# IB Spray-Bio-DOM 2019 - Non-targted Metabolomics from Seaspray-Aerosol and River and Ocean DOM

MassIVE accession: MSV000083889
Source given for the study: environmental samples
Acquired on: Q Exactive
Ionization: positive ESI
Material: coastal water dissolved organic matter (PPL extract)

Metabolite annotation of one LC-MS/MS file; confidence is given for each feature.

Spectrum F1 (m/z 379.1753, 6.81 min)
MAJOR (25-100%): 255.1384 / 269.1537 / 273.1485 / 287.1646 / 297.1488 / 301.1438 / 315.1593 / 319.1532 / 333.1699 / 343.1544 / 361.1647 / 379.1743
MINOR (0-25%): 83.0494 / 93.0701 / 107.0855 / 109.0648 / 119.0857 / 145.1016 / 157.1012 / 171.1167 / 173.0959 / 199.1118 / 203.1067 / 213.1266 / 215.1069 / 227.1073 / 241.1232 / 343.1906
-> C20H27O7+; most likely C20H26O7 as [M+H]+. No structure assigned. Estimated probability 0.90.
Peak assignments: 83.0494: C5H7O+; 93.0701: C7H9+; 107.0855: C8H11+; 109.0648: C7H9O+; 119.0857: C9H11+; 145.1016: C11H13+; 157.1012: C12H13+; 171.1167: C13H15+; 173.0959: C12H13O+; 199.1118: C14H15O+; 203.1067: C13H15O2+; 215.1069: C14H15O2+; 227.1073: C15H15O2+; 241.1232: C16H17O2+; 255.1384: C17H19O2+; 269.1537: C18H21O2+; 273.1485: C17H21O3+; 287.1646: C18H23O3+ loss of C2H4O4; 297.1488: C19H21O3+ loss of CH6O4; 301.1438: C18H21O4+ loss of C2H6O3; 315.1593: C19H23O4+ loss of CH2O2 + H2O; 333.1699: C19H25O5+ loss of CH2O2; 343.1544: C20H23O5+ loss of 2 H2O; 361.1647: C20H25O6+ loss of H2O; 379.1743: precursor

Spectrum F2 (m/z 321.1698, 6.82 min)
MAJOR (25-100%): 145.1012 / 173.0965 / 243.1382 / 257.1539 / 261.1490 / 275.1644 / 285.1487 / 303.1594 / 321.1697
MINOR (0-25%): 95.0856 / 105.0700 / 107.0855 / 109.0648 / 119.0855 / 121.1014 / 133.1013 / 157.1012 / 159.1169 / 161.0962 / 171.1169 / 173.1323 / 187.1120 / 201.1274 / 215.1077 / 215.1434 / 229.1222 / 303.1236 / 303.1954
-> C18H25O5+; most likely C18H24O5 as [M+H]+. No structure assigned. Estimated probability 0.89.
Peak assignments: 95.0856: C7H11+; 105.0700: C8H9+; 107.0855: C8H11+; 109.0648: C7H9O+; 119.0855: C9H11+; 121.1014: C9H13+; 133.1013: C10H13+; 145.1012: C11H13+; 157.1012: C12H13+; 159.1169: C12H15+; 161.0962: C11H13O+; 171.1169: C13H15+; 173.0965: C12H13O+; 173.1323: C13H17+; 187.1120: C13H15O+; 201.1274: C14H17O+; 215.1077: C14H15O2+; 215.1434: C15H19O+; 229.1222: C15H17O2+ loss of C3H8O3; 243.1382: C16H19O2+ loss of C2H6O3; 257.1539: C17H21O2+ loss of CH2O2 + H2O; 261.1490: C16H21O3+ loss of C2H4O2; 275.1644: C17H23O3+ loss of CH2O2; 285.1487: C18H21O3+ loss of 2 H2O; 303.1594: C18H23O4+ loss of H2O; 321.1697: precursor

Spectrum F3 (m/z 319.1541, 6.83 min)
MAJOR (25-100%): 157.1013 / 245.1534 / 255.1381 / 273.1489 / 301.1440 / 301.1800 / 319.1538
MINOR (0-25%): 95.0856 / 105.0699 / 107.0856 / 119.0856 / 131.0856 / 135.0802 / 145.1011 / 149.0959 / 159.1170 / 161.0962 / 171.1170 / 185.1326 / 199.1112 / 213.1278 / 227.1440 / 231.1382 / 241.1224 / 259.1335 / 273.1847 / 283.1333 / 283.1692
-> The ion is C18H23O5+. Estimated probability 1.00.
Peak assignments: 95.0856: C7H11+; 105.0699: C8H9+; 107.0856: C8H11+; 119.0856: C9H11+; 131.0856: C10H11+; 135.0802: C9H11O+; 145.1011: C11H13+; 149.0959: C10H13O+; 157.1013: C12H13+; 159.1170: C12H15+; 161.0962: C11H13O+; 171.1170: C13H15+; 185.1326: C14H17+; 199.1112: C14H15O+; 213.1278: C15H17O+; 227.1440: C16H19O+ loss of C2H4O4; 231.1382: C15H19O2+ loss of C3H4O3; 241.1224: C16H17O2+ loss of C2H6O3; 245.1534: C16H21O2+ loss of C2H2O3; 255.1381: C17H19O2+ loss of CH2O2 + H2O; 259.1335: C16H19O3+ loss of C2H4O2; 273.1489: C17H21O3+ loss of CH2O2; 283.1333: C18H19O3+ loss of 2 H2O; 301.1440: C18H21O4+ loss of H2O; 319.1538: precursor

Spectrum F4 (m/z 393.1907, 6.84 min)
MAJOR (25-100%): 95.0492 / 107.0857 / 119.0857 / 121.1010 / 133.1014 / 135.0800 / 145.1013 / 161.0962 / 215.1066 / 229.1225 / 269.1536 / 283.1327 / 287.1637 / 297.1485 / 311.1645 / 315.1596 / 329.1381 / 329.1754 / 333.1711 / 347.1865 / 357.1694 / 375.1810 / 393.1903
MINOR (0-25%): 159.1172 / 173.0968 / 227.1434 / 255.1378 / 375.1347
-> C21H29O7+; most likely C21H28O7 as [M+H]+. No structure assigned. Likely class: Prenol lipids. Estimated probability 0.88.
Peak assignments: 95.0492: C6H7O+; 107.0857: C8H11+; 119.0857: C9H11+; 121.1010: C9H13+; 133.1014: C10H13+; 135.0800: C9H11O+; 145.1013: C11H13+; 159.1172: C12H15+; 161.0962: C11H13O+; 173.0968: C12H13O+; 215.1066: C14H15O2+; 227.1434: C16H19O+; 229.1225: C15H17O2+; 255.1378: C17H19O2+; 269.1536: C18H21O2+; 283.1327: C18H19O3+; 287.1637: C18H23O3+; 297.1485: C19H21O3+ loss of C2H8O4; 311.1645: C20H23O3+ loss of CH6O4; 315.1596: C19H23O4+ loss of C2H6O3; 329.1381: C19H21O5+ loss of C2H8O2; 329.1754: C20H25O4+ loss of CH2O2 + H2O; 347.1865: C20H27O5+ loss of CH2O2; 357.1694: C21H25O5+ loss of 2 H2O; 375.1810: C21H27O6+ loss of H2O; 393.1903: precursor

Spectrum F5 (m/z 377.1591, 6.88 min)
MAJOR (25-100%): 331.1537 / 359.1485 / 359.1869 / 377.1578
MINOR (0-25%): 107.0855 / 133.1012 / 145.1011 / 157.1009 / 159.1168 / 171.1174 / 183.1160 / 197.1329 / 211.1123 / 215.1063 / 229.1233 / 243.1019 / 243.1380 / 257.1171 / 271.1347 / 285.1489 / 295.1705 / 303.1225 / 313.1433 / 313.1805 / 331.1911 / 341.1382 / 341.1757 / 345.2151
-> The ion is C20H25O7+. Estimated probability 1.00.
Peak assignments: 107.0855: C8H11+; 133.1012: C10H13+; 145.1011: C11H13+; 157.1009: C12H13+; 159.1168: C12H15+; 171.1174: C13H15+; 183.1160: C14H15+; 197.1329: C15H17+; 211.1123: C15H15O+; 215.1063: C14H15O2+; 229.1233: C15H17O2+; 243.1019: C15H15O3+; 243.1380: C16H19O2+; 257.1171: C16H17O3+; 285.1489: C18H21O3+ loss of C2H4O4; 303.1225: C17H19O5+ loss of C3H6O2; 313.1433: C19H21O4+ loss of CH2O2 + H2O; 331.1537: C19H23O5+ loss of CH2O2; 341.1382: C20H21O5+ loss of 2 H2O; 359.1485: C20H23O6+ loss of H2O; 377.1578: precursor

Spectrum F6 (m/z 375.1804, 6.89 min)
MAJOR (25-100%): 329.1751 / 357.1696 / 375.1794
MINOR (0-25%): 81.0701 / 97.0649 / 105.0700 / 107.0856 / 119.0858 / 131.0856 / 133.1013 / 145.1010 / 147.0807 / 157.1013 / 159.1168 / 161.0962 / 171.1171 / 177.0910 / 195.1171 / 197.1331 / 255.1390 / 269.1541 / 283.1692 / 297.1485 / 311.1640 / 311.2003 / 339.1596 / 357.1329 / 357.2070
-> The ion is C21H27O6+. Estimated probability 1.00.
Peak assignments: 81.0701: C6H9+; 97.0649: C6H9O+; 105.0700: C8H9+; 107.0856: C8H11+; 119.0858: C9H11+; 131.0856: C10H11+; 133.1013: C10H13+; 145.1010: C11H13+; 147.0807: C10H11O+; 157.1013: C12H13+; 159.1168: C12H15+; 161.0962: C11H13O+; 171.1171: C13H15+; 177.0910: C11H13O2+; 195.1171: C15H15+; 197.1331: C15H17+; 255.1390: C17H19O2+; 269.1541: C18H21O2+; 283.1692: C19H23O2+ loss of C2H4O4; 297.1485: C19H21O3+ loss of C2H6O3; 311.1640: C20H23O3+ loss of CH2O2 + H2O; 329.1751: C20H25O4+ loss of CH2O2; 339.1596: C21H23O4+ loss of 2 H2O; 357.1696: C21H25O5+ loss of H2O; 375.1794: precursor

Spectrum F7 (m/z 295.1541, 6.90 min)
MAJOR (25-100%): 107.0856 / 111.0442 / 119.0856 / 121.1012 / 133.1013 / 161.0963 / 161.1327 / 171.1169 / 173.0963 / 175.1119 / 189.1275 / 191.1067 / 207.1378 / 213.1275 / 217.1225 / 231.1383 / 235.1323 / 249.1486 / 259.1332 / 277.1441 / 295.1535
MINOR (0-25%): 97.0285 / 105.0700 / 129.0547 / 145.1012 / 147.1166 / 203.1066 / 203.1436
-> C16H23O5+; most likely C16H22O5 as [M+H]+. No structure assigned. Estimated probability 0.95.
Peak assignments: 97.0285: C5H5O2+; 105.0700: C8H9+; 107.0856: C8H11+; 111.0442: C6H7O2+; 119.0856: C9H11+; 121.1012: C9H13+; 129.0547: C6H9O3+; 133.1013: C10H13+; 145.1012: C11H13+; 147.1166: C11H15+; 161.0963: C11H13O+; 161.1327: C12H17+; 171.1169: C13H15+; 173.0963: C12H13O+; 175.1119: C12H15O+; 189.1275: C13H17O+; 191.1067: C12H15O2+; 203.1066: C13H15O2+ loss of C3H8O3; 203.1436: C14H19O+ loss of C2H4O4; 207.1378: C13H19O2+ loss of C3H4O3; 213.1275: C15H17O+ loss of CH6O4; 217.1225: C14H17O2+ loss of C2H6O3; 231.1383: C15H19O2+ loss of CH2O2 + H2O; 235.1323: C14H19O3+ loss of C2H4O2; 249.1486: C15H21O3+ loss of CH2O2; 259.1332: C16H19O3+ loss of 2 H2O; 277.1441: C16H21O4+ loss of H2O; 295.1535: precursor

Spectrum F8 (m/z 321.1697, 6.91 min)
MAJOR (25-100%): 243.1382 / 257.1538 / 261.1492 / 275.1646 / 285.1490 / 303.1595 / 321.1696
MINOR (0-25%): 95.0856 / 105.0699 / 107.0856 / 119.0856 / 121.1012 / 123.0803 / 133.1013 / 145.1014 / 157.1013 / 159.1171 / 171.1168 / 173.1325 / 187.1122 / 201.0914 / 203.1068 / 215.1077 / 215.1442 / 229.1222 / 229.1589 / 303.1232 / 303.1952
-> C18H25O5+; most likely C18H24O5 as [M+H]+. No structure assigned. Estimated probability 0.89.
Peak assignments: 95.0856: C7H11+; 105.0699: C8H9+; 107.0856: C8H11+; 119.0856: C9H11+; 121.1012: C9H13+; 123.0803: C8H11O+; 133.1013: C10H13+; 145.1014: C11H13+; 157.1013: C12H13+; 159.1171: C12H15+; 171.1168: C13H15+; 173.1325: C13H17+; 187.1122: C13H15O+; 201.0914: C13H13O2+; 203.1068: C13H15O2+; 215.1077: C14H15O2+; 215.1442: C15H19O+; 229.1222: C15H17O2+ loss of C3H8O3; 229.1589: C16H21O+ loss of C2H4O4; 243.1382: C16H19O2+ loss of C2H6O3; 257.1538: C17H21O2+ loss of CH2O2 + H2O; 261.1492: C16H21O3+ loss of C2H4O2; 275.1646: C17H23O3+ loss of CH2O2; 285.1490: C18H21O3+ loss of 2 H2O; 303.1595: C18H23O4+ loss of H2O; 321.1696: precursor

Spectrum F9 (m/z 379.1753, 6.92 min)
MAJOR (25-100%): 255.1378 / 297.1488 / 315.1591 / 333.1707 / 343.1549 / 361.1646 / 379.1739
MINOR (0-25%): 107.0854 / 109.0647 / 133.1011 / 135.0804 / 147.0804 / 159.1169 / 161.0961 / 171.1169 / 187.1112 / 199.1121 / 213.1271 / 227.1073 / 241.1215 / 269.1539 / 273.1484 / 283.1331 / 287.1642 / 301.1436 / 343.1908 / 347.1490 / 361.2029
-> The ion is C20H27O7+. Estimated probability 1.00.
Peak assignments: 107.0854: C8H11+; 109.0647: C7H9O+; 133.1011: C10H13+; 135.0804: C9H11O+; 147.0804: C10H11O+; 159.1169: C12H15+; 161.0961: C11H13O+; 171.1169: C13H15+; 187.1112: C13H15O+; 199.1121: C14H15O+; 213.1271: C15H17O+; 227.1073: C15H15O2+; 255.1378: C17H19O2+; 269.1539: C18H21O2+; 273.1484: C17H21O3+; 283.1331: C18H19O3+ loss of C2H8O4; 287.1642: C18H23O3+ loss of C2H4O4; 297.1488: C19H21O3+ loss of CH6O4; 301.1436: C18H21O4+ loss of C2H6O3; 315.1591: C19H23O4+ loss of CH2O2 + H2O; 333.1707: C19H25O5+ loss of CH2O2; 343.1549: C20H23O5+ loss of 2 H2O; 347.1490: C19H23O6+ loss of CH4O; 361.1646: C20H25O6+ loss of H2O; 379.1739: precursor

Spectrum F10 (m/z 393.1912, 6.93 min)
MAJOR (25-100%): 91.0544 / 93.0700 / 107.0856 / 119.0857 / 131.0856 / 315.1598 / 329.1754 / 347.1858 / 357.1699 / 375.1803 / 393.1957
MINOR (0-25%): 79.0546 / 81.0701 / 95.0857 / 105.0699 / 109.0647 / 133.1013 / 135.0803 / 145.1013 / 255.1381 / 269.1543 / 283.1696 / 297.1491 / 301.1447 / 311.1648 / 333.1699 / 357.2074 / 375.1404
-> No confident match or formula.

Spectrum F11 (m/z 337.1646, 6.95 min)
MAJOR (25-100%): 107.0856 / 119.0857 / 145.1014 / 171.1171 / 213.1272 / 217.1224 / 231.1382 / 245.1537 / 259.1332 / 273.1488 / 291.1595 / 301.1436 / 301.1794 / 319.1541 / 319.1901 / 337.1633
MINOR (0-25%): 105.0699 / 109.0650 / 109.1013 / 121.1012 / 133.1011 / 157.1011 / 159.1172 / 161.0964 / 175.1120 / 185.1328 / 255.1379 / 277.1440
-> C18H25O6+; most likely C18H24O6 as [M+H]+. No structure assigned. Estimated probability 0.98.
Peak assignments: 105.0699: C8H9+; 107.0856: C8H11+; 109.0650: C7H9O+; 109.1013: C8H13+; 119.0857: C9H11+; 121.1012: C9H13+; 133.1011: C10H13+; 145.1014: C11H13+; 157.1011: C12H13+; 159.1172: C12H15+; 161.0964: C11H13O+; 171.1171: C13H15+; 175.1120: C12H15O+; 185.1328: C14H17+; 213.1272: C15H17O+; 217.1224: C14H17O2+; 231.1382: C15H19O2+; 245.1537: C16H21O2+ loss of C2H4O4; 255.1379: C17H19O2+ loss of CH6O4; 259.1332: C16H19O3+ loss of C2H6O3; 273.1488: C17H21O3+ loss of CH2O2 + H2O; 277.1440: C16H21O4+ loss of C2H4O2; 291.1595: C17H23O4+ loss of CH2O2; 301.1436: C18H21O4+ loss of 2 H2O; 319.1541: C18H23O5+ loss of H2O; 337.1633: precursor

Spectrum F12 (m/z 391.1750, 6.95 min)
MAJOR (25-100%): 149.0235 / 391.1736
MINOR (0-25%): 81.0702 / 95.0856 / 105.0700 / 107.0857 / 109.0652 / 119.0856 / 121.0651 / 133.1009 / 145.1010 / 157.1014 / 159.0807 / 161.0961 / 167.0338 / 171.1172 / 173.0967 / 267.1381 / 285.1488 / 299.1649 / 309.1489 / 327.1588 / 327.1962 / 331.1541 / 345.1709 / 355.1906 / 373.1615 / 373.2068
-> The ion is C21H27O7+. Estimated probability 0.99.
Peak assignments: 107.0857: C8H11+; 119.0856: C9H11+; 133.1009: C10H13+; 145.1010: C11H13+; 149.0235: C8H5O3+; 161.0961: C11H13O+; 167.0338: C8H7O4+; 173.0967: C12H13O+; 267.1381: C18H19O2+; 285.1488: C18H21O3+; 309.1489: C20H21O3+ loss of CH6O4; 327.1588: C20H23O4+ loss of CH2O2 + H2O; 345.1709: C20H25O5+ loss of CH2O2; 391.1736: precursor

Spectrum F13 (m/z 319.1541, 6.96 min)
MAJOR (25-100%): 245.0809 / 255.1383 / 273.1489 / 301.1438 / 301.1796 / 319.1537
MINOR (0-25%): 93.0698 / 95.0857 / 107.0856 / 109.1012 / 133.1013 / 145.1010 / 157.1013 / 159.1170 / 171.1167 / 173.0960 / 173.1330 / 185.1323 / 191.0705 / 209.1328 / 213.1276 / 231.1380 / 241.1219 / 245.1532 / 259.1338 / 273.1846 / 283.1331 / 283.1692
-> The ion is C18H23O5+. Estimated probability 1.00.
Peak assignments: 93.0698: C7H9+; 95.0857: C7H11+; 107.0856: C8H11+; 109.1012: C8H13+; 133.1013: C10H13+; 145.1010: C11H13+; 157.1013: C12H13+; 159.1170: C12H15+; 171.1167: C13H15+; 173.0960: C12H13O+; 173.1330: C13H17+; 185.1323: C14H17+; 191.0705: C11H11O3+; 209.1328: C16H17+; 213.1276: C15H17O+; 231.1380: C15H19O2+ loss of C3H4O3; 241.1219: C16H17O2+ loss of C2H6O3; 245.0809: C14H13O4+ loss of C4H10O; 245.1532: C16H21O2+ loss of C2H2O3; 255.1383: C17H19O2+ loss of CH2O2 + H2O; 259.1338: C16H19O3+ loss of C2H4O2; 273.1489: C17H21O3+ loss of CH2O2; 283.1331: C18H19O3+ loss of 2 H2O; 301.1438: C18H21O4+ loss of H2O; 319.1537: precursor

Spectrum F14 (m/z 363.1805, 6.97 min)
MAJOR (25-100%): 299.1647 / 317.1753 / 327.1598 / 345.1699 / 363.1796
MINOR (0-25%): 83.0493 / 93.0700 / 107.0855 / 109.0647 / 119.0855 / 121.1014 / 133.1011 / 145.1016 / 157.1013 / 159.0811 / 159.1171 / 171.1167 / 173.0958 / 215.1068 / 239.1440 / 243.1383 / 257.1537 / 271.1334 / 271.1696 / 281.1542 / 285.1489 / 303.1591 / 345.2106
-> C20H27O6+; most likely C20H26O6 as [M+H]+. No structure assigned. Estimated probability 0.92.
Peak assignments: 83.0493: C5H7O+; 93.0700: C7H9+; 107.0855: C8H11+; 109.0647: C7H9O+; 119.0855: C9H11+; 121.1014: C9H13+; 133.1011: C10H13+; 145.1016: C11H13+; 157.1013: C12H13+; 159.0811: C11H11O+; 159.1171: C12H15+; 171.1167: C13H15+; 173.0958: C12H13O+; 215.1068: C14H15O2+; 239.1440: C17H19O+; 243.1383: C16H19O2+; 257.1537: C17H21O2+; 271.1334: C17H19O3+ loss of C3H8O3; 271.1696: C18H23O2+ loss of C2H4O4; 281.1542: C19H21O2+ loss of CH6O4; 285.1489: C18H21O3+ loss of C2H6O3; 299.1647: C19H23O3+ loss of CH2O2 + H2O; 303.1591: C18H23O4+ loss of C2H4O2; 317.1753: C19H25O4+ loss of CH2O2; 327.1598: C20H23O4+ loss of 2 H2O; 345.1699: C20H25O5+ loss of H2O; 363.1796: precursor

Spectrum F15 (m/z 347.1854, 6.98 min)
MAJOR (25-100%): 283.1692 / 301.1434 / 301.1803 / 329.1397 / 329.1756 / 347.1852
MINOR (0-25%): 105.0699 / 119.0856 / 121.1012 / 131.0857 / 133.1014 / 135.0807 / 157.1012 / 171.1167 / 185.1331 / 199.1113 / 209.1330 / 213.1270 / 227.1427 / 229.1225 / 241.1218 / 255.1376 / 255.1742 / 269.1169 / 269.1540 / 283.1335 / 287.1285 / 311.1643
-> The ion is C20H27O5+. Estimated probability 1.00.
Peak assignments: 105.0699: C8H9+; 119.0856: C9H11+; 121.1012: C9H13+; 131.0857: C10H11+; 133.1014: C10H13+; 135.0807: C9H11O+; 157.1012: C12H13+; 171.1167: C13H15+; 185.1331: C14H17+; 199.1113: C14H15O+; 209.1330: C16H17+; 213.1270: C15H17O+; 227.1427: C16H19O+; 229.1225: C15H17O2+; 241.1218: C16H17O2+; 255.1376: C17H19O2+ loss of C3H8O3; 255.1742: C18H23O+ loss of C2H4O4; 269.1169: C17H17O3+ loss of C3H10O2; 269.1540: C18H21O2+ loss of C2H6O3; 283.1335: C18H19O3+ loss of C2H8O2; 283.1692: C19H23O2+ loss of CH2O2 + H2O; 287.1285: C17H19O4+ loss of C3H8O; 301.1434: C18H21O4+ loss of C2H6O; 301.1803: C19H25O3+ loss of CH2O2; 311.1643: C20H23O3+ loss of 2 H2O; 329.1756: C20H25O4+ loss of H2O; 347.1852: precursor

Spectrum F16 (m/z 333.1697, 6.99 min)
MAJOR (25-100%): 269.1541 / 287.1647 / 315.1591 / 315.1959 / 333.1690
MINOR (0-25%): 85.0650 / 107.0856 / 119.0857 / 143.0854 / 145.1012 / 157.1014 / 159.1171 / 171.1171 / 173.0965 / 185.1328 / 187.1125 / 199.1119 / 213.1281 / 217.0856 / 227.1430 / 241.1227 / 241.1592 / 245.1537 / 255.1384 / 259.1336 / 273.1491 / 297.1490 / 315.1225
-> The ion is C19H25O5+. Estimated probability 1.00.
Peak assignments: 85.0650: C5H9O+; 107.0856: C8H11+; 119.0857: C9H11+; 143.0854: C11H11+; 145.1012: C11H13+; 157.1014: C12H13+; 159.1171: C12H15+; 171.1171: C13H15+; 173.0965: C12H13O+; 185.1328: C14H17+; 187.1125: C13H15O+; 199.1119: C14H15O+; 213.1281: C15H17O+; 217.0856: C13H13O3+; 227.1430: C16H19O+; 241.1227: C16H17O2+ loss of C3H8O3; 241.1592: C17H21O+ loss of C2H4O4; 245.1537: C16H21O2+ loss of C3H4O3; 255.1384: C17H19O2+ loss of C2H6O3; 259.1336: C16H19O3+ loss of C3H6O2; 269.1541: C18H21O2+ loss of CH2O2 + H2O; 273.1491: C17H21O3+ loss of C2H4O2; 287.1647: C18H23O3+ loss of CH2O2; 297.1490: C19H21O3+ loss of 2 H2O; 315.1591: C19H23O4+ loss of H2O; 333.1690: precursor

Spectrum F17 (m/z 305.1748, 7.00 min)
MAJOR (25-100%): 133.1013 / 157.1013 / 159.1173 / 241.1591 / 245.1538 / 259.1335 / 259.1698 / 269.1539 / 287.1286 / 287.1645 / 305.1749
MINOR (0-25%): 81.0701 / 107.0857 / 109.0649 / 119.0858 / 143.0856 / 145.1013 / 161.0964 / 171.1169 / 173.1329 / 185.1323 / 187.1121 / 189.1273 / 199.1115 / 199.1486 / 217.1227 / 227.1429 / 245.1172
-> The ion is C18H25O4+. Estimated probability 1.00.
Peak assignments: 81.0701: C6H9+; 107.0857: C8H11+; 109.0649: C7H9O+; 119.0858: C9H11+; 133.1013: C10H13+; 143.0856: C11H11+; 145.1013: C11H13+; 157.1013: C12H13+; 159.1173: C12H15+; 161.0964: C11H13O+; 171.1169: C13H15+; 173.1329: C13H17+; 185.1323: C14H17+; 187.1121: C13H15O+; 189.1273: C13H17O+; 199.1115: C14H15O+; 199.1486: C15H19+; 217.1227: C14H17O2+ loss of C4H8O2; 227.1429: C16H19O+ loss of C2H6O3; 241.1591: C17H21O+ loss of CH2O2 + H2O; 245.1172: C15H17O3+ loss of C3H8O; 245.1538: C16H21O2+ loss of C2H4O2; 259.1335: C16H19O3+ loss of C2H6O; 259.1698: C17H23O2+ loss of CH2O2; 269.1539: C18H21O2+ loss of 2 H2O; 287.1645: C18H23O3+ loss of H2O; 305.1749: precursor

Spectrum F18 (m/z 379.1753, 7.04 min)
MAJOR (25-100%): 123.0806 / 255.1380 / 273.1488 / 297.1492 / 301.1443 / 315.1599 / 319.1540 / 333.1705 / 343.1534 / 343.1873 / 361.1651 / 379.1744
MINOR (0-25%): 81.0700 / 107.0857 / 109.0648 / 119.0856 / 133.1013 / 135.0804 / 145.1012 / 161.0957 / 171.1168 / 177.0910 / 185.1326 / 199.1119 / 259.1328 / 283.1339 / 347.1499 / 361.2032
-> C20H27O7+; most likely C20H26O7 as [M+H]+. No structure assigned. Estimated probability 0.94.
Peak assignments: 81.0700: C6H9+; 107.0857: C8H11+; 109.0648: C7H9O+; 119.0856: C9H11+; 123.0806: C8H11O+; 133.1013: C10H13+; 135.0804: C9H11O+; 145.1012: C11H13+; 161.0957: C11H13O+; 171.1168: C13H15+; 177.0910: C11H13O2+; 185.1326: C14H17+; 199.1119: C14H15O+; 255.1380: C17H19O2+; 259.1328: C16H19O3+; 273.1488: C17H21O3+; 283.1339: C18H19O3+ loss of C2H8O4; 297.1492: C19H21O3+ loss of CH6O4; 301.1443: C18H21O4+ loss of C2H6O3; 315.1599: C19H23O4+ loss of CH2O2 + H2O; 319.1540: C18H23O5+ loss of C2H4O2; 333.1705: C19H25O5+ loss of CH2O2; 343.1534: C20H23O5+ loss of 2 H2O; 347.1499: C19H23O6+ loss of CH4O; 361.1651: C20H25O6+ loss of H2O; 379.1744: precursor

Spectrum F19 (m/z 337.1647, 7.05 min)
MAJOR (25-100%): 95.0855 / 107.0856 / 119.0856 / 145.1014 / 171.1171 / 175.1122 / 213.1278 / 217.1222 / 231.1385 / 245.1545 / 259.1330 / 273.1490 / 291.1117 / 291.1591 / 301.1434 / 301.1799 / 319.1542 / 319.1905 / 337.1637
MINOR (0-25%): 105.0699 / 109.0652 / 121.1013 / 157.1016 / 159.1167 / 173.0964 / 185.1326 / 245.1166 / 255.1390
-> C18H25O6+; most likely C18H24O6 as [M+H]+. No structure assigned. Estimated probability 0.97.
Peak assignments: 95.0855: C7H11+; 105.0699: C8H9+; 107.0856: C8H11+; 109.0652: C7H9O+; 119.0856: C9H11+; 121.1013: C9H13+; 145.1014: C11H13+; 157.1016: C12H13+; 159.1167: C12H15+; 171.1171: C13H15+; 173.0964: C12H13O+; 175.1122: C12H15O+; 185.1326: C14H17+; 213.1278: C15H17O+; 217.1222: C14H17O2+; 231.1385: C15H19O2+; 245.1166: C15H17O3+ loss of C3H8O3; 245.1545: C16H21O2+ loss of C2H4O4; 255.1390: C17H19O2+ loss of CH6O4; 259.1330: C16H19O3+ loss of C2H6O3; 273.1490: C17H21O3+ loss of CH2O2 + H2O; 291.1591: C17H23O4+ loss of CH2O2; 301.1434: C18H21O4+ loss of 2 H2O; 319.1542: C18H23O5+ loss of H2O; 337.1637: precursor

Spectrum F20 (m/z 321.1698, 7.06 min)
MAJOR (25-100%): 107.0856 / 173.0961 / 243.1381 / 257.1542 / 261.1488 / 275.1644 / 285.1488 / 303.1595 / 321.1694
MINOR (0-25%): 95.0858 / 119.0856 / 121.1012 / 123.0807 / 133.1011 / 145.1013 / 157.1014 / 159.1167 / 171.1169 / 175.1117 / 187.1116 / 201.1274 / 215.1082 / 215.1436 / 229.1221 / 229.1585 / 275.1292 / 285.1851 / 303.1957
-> The ion is C18H25O5+. Estimated probability 1.00.
Peak assignments: 95.0858: C7H11+; 107.0856: C8H11+; 119.0856: C9H11+; 121.1012: C9H13+; 123.0807: C8H11O+; 133.1011: C10H13+; 145.1013: C11H13+; 157.1014: C12H13+; 159.1167: C12H15+; 171.1169: C13H15+; 173.0961: C12H13O+; 175.1117: C12H15O+; 187.1116: C13H15O+; 201.1274: C14H17O+; 215.1436: C15H19O+; 229.1221: C15H17O2+ loss of C3H8O3; 229.1585: C16H21O+ loss of C2H4O4; 243.1381: C16H19O2+ loss of C2H6O3; 257.1542: C17H21O2+ loss of CH2O2 + H2O; 261.1488: C16H21O3+ loss of C2H4O2; 275.1644: C17H23O3+ loss of CH2O2; 285.1488: C18H21O3+ loss of 2 H2O; 303.1595: C18H23O4+ loss of H2O; 321.1694: precursor

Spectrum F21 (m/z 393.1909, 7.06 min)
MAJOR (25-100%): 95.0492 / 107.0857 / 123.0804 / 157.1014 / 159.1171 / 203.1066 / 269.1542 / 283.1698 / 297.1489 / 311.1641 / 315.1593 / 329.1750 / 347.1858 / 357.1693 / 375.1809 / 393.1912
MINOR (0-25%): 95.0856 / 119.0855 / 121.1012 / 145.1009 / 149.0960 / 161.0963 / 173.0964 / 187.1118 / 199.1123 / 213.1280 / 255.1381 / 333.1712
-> C21H29O7+; most likely C21H28O7 as [M+H]+. No structure assigned. Estimated probability 0.85.
Peak assignments: 95.0492: C6H7O+; 95.0856: C7H11+; 107.0857: C8H11+; 119.0855: C9H11+; 121.1012: C9H13+; 123.0804: C8H11O+; 145.1009: C11H13+; 149.0960: C10H13O+; 157.1014: C12H13+; 159.1171: C12H15+; 161.0963: C11H13O+; 173.0964: C12H13O+; 187.1118: C13H15O+; 199.1123: C14H15O+; 203.1066: C13H15O2+; 213.1280: C15H17O+; 255.1381: C17H19O2+; 269.1542: C18H21O2+; 283.1698: C19H23O2+; 297.1489: C19H21O3+ loss of C2H8O4; 311.1641: C20H23O3+ loss of CH6O4; 315.1593: C19H23O4+ loss of C2H6O3; 329.1750: C20H25O4+ loss of CH2O2 + H2O; 347.1858: C20H27O5+ loss of CH2O2; 357.1693: C21H25O5+ loss of 2 H2O; 375.1809: C21H27O6+ loss of H2O; 393.1912: precursor

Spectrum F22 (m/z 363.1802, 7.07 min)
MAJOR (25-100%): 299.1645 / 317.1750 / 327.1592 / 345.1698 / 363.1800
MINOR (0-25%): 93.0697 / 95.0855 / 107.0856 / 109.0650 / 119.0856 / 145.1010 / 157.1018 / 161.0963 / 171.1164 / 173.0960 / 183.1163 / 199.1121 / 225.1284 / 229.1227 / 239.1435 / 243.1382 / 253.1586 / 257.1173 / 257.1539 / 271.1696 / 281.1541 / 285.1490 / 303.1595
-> C20H27O6+; most likely C20H26O6 as [M+H]+. No structure assigned. Estimated probability 0.93.
Peak assignments: 93.0697: C7H9+; 95.0855: C7H11+; 107.0856: C8H11+; 109.0650: C7H9O+; 119.0856: C9H11+; 145.1010: C11H13+; 157.1018: C12H13+; 161.0963: C11H13O+; 171.1164: C13H15+; 173.0960: C12H13O+; 183.1163: C14H15+; 199.1121: C14H15O+; 225.1284: C16H17O+; 229.1227: C15H17O2+; 239.1435: C17H19O+; 243.1382: C16H19O2+; 253.1586: C18H21O+; 257.1173: C16H17O3+; 257.1539: C17H21O2+; 271.1696: C18H23O2+ loss of C2H4O4; 281.1541: C19H21O2+ loss of CH6O4; 285.1490: C18H21O3+ loss of C2H6O3; 299.1645: C19H23O3+ loss of CH2O2 + H2O; 303.1595: C18H23O4+ loss of C2H4O2; 317.1750: C19H25O4+ loss of CH2O2; 327.1592: C20H23O4+ loss of 2 H2O; 345.1698: C20H25O5+ loss of H2O; 363.1800: precursor
